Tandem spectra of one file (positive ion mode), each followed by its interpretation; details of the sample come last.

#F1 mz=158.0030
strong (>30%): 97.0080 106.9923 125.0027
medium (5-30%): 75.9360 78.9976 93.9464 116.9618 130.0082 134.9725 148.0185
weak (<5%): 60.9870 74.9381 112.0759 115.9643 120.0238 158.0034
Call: Unassigned. Elutes at 205 s.

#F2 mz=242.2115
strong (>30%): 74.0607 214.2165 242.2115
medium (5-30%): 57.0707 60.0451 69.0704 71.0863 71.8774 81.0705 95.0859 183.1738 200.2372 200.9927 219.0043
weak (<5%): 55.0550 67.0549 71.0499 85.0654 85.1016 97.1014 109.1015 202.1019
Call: Ion formula C14H28NO2+; adduct and structure open. Confidence 0.97. Elutes at 212 s.

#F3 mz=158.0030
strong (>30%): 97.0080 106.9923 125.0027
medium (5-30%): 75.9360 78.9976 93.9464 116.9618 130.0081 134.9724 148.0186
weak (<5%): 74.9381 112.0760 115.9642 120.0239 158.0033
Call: Unknown. Elutes at 219 s.

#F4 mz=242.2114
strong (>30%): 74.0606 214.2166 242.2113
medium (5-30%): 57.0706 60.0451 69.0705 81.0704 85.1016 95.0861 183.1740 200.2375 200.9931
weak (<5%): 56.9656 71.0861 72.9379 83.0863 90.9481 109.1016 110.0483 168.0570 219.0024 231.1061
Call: Ion formula C14H28NO2+; adduct and structure open. Confidence 0.97. Elutes at 223 s.

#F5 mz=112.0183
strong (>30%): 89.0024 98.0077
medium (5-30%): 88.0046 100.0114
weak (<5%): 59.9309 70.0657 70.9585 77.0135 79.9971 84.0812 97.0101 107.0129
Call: No annotation. Elutes at 235 s.

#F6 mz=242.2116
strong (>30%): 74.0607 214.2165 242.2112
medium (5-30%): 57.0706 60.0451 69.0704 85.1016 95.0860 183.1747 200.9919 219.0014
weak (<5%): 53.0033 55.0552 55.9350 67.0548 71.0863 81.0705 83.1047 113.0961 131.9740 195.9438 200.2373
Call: Fragments: 214.2165 C13H28NO+, 74.0607 C3H8NO+. Ion formula C14H28NO2+; adduct and structure open. Confidence 0.97. Elutes at 236 s.

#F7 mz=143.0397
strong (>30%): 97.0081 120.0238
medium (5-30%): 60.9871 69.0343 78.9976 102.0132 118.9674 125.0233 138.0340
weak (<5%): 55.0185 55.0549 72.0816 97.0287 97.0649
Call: No confident match or formula. Elutes at 236 s.

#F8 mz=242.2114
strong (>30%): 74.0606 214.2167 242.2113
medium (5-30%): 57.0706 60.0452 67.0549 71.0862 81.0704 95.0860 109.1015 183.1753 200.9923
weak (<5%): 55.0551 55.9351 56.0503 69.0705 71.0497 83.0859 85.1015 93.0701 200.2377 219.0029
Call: Assigned ions: 214.2167 C13H28NO+, 74.0606 C3H8NO+, 60.0452 C2H6NO+, 57.0706 C4H9+. Ion formula C14H28NO2+; adduct and structure open. Confidence 0.97. Elutes at 247 s.

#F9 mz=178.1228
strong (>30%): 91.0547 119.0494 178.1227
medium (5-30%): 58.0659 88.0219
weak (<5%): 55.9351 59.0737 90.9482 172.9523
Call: Ion formula C11H16NO+; adduct and structure open. Confidence 1.00. Elutes at 261 s.
Candidates for C11H16NO [M]+, with the chance of each: (3-formylphenyl)methyl-trimethylazanium, C[N+](C)(C)Cc1cccc(C=O)c1, p=34%; (2-formylphenyl)methyl-trimethylazanium, C[N+](C)(C)Cc1ccccc1C=O, p=27%; trimethyl(phenacyl)azanium, C[N+](C)(C)CC(=O)c1ccccc1, p=16%; (4-formylphenyl)methyl-trimethylazanium, C[N+](C)(C)Cc1ccc(C=O)cc1, p=4%; something else, p=19%

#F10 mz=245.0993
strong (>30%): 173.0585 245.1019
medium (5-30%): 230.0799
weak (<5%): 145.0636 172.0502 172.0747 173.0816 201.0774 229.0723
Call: No confident match or formula. Elutes at 261 s.

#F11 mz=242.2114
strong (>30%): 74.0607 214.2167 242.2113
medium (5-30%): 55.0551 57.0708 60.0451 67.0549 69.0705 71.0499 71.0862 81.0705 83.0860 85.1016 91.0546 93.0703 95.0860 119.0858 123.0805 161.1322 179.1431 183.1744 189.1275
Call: Peaks explained: 214.2167 C13H28NO+, 161.1322 C12H17+, 95.0860 C7H11+, 74.0607 C3H8NO+, 60.0451 C2H6NO+, 57.0708 C4H9+. Ion formula probably C14H28NO2+. Confidence 0.88. Elutes at 266 s.

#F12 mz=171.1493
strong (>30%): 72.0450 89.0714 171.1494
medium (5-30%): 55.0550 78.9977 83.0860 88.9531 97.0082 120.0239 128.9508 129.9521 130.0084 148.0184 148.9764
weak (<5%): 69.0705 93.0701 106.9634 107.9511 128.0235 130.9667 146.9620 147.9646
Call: Fragments: 89.0714 C3H9N2O+, 83.0860 C6H11+, 72.0450 C3H6NO+, 55.0550 C4H7+. Ion C9H19N2O+, likely [M+H]+ of C9H18N2O; structure open. Confidence 0.92. Elutes at 275 s.
Candidates for C9H18N2O [M+H]+, with the chance of each: 3-Cyclohexyl-1,1-dimethylurea, CN(C)C(=O)NC1CCCCC1, p=28%; something else, p=72%

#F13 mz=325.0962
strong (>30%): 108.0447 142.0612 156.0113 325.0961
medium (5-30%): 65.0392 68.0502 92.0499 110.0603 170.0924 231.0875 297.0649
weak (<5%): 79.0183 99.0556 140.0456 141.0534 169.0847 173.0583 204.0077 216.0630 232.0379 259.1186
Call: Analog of sulfacytine (CCn1ccc(NS(=O)(=O)c2ccc(N)cc2)nc1=O); mass difference +30.0106, +CH2O. So [M+H]+ of C13H16N4O4S. The link is tentative. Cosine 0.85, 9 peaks. Elutes at 279 s.

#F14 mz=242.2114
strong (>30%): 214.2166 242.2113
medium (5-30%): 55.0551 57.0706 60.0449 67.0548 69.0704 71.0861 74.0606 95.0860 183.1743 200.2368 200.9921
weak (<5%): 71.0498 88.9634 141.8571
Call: Ion formula C14H28NO2+; adduct and structure open. Confidence 0.97. Elutes at 280 s.

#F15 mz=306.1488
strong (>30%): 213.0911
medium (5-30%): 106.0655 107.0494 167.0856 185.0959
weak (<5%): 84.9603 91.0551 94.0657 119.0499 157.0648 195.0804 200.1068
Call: Peaks explained: 213.0911 C14H13O2+, 185.0959 C13H13O+, 107.0494 C7H7O+, 106.0655 C7H8N+. Ion C20H20NO2+, likely [M+H]+ of C20H19NO2; structure open. Confidence 0.88. Elutes at 284 s.

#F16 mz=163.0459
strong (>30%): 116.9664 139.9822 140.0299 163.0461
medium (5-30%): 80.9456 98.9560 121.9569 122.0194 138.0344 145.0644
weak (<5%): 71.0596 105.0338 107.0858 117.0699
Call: Unknown. Elutes at 286 s.

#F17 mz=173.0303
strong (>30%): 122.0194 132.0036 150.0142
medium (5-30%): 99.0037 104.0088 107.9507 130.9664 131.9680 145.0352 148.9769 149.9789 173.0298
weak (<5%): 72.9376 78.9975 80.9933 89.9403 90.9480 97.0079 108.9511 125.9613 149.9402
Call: Unassigned. Elutes at 294 s.

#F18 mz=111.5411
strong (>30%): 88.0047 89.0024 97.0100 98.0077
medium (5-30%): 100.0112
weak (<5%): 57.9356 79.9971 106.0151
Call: No annotation. Elutes at 296 s.

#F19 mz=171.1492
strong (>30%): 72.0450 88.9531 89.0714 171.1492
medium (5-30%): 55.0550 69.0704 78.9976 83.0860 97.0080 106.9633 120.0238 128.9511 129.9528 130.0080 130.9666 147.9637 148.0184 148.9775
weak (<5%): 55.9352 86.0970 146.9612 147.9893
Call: Ion C9H19N2O+, likely [M+H]+ of C9H18N2O; structure open. Confidence 0.92. Elutes at 300 s.
Candidates for C9H18N2O [M+H]+, with the chance of each: 3-Cyclohexyl-1,1-dimethylurea, CN(C)C(=O)NC1CCCCC1, p=28%; something else, p=72%

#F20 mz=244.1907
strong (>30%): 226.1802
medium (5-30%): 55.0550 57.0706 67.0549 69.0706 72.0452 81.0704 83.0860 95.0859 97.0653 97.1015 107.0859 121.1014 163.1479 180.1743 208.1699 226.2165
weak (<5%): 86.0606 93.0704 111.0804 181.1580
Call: Fragment formulas: 226.1802 C13H24NO2+, 180.1743 C12H22N+, 83.0860 C6H11+, 81.0704 C6H9+. Ion C13H26NO3+, likely [M+H]+ of C13H25NO3; structure open. Class: Fatty Acyls. Confidence 0.97. Elutes at 303 s.
Candidates for C13H25NO3 [M+H]+, with the chance of each: 13-amino-13-oxotridecanoic acid, NC(=O)CCCCCCCCCCCC(=O)O (in silico), p=21%; something else, p=79%

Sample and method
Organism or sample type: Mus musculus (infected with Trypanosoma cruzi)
Acquired on: Q Exactive
Preparation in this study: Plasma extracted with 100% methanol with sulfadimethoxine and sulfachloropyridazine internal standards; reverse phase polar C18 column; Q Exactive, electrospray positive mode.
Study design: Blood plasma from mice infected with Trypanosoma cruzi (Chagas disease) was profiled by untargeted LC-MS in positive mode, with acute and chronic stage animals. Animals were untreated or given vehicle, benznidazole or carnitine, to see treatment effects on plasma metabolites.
Material: blood plasma
Extract: methanol (100%)
Latitude and longitude as deposited: 35.19 N, 97.44 W
Treatment: vehicle
Method: polar C18, positive mode, Q Exactive
Health: acute Chagas disease
Title: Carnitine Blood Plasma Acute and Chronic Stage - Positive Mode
